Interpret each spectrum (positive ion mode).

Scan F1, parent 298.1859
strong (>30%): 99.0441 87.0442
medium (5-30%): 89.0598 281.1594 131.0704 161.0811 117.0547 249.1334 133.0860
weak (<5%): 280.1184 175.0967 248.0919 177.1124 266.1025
Ion C12H28NO7+, likely [M+NH4]+ of C12H24O7; structure open. Eluted at 3.8 min.
Fragment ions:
  281.1594: C12H25O7+ (NH3 lost)
  249.1334: C11H21O6+ (CH7NO lost)
  161.0811: C7H13O4+
  133.0860: C6H13O3+
  131.0704: C6H11O3+
  117.0547: C5H9O3+
  99.0441: C5H7O2+
  89.0598: C4H9O2+
  87.0442: C4H7O2+
Ranked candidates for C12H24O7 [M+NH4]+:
  COC(=O)CCOCCOCCOCCOCCO (0.30)
  COCCOC(=O)CCOCCOCCOCCO (in silico) (0.03)
  none of these (0.67)

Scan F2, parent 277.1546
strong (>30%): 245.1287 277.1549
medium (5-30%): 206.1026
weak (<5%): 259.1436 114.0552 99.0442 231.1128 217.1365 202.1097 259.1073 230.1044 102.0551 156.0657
Best ion formula, uncertain: C15H21N2O3+. This ion alone may not settle the call. Eluted at 3.8 min.
Fragment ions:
  277.1549: precursor
  259.1436: C15H19N2O2+ (H2O lost)
  245.1287: C14H17N2O2+ (CH4O lost)
  231.1128: C13H15N2O2+ (C2H6O lost)
  114.0552: C5H8NO2+
  99.0442: C5H7O2+

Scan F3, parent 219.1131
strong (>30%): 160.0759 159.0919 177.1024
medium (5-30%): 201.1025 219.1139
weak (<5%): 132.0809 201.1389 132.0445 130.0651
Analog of C5:0 Serotonin (CCCCC(=O)NCCc1c[nH]c2ccc(O)cc12); mass difference -42.0470, -C3H6. (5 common, 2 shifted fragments) So [M+H]+ of C12H14N2O2. Eluted at 3.9 min.
Fragment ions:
  219.1139: precursor
  201.1025: C12H13N2O+ (H2O lost)
  177.1024: C10H13N2O+ (C2H2O lost)
  160.0759: C10H10NO+ (C2H5NO lost)
  159.0919: C10H11N2+ (C2H4O2 lost)
  132.0809: C9H10N+ (C3H5NO2 lost)
  132.0445: C8H6NO+ (C4H9NO lost)

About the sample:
Source given for the study: environmental samples
Acquired on: Q Exactive
Study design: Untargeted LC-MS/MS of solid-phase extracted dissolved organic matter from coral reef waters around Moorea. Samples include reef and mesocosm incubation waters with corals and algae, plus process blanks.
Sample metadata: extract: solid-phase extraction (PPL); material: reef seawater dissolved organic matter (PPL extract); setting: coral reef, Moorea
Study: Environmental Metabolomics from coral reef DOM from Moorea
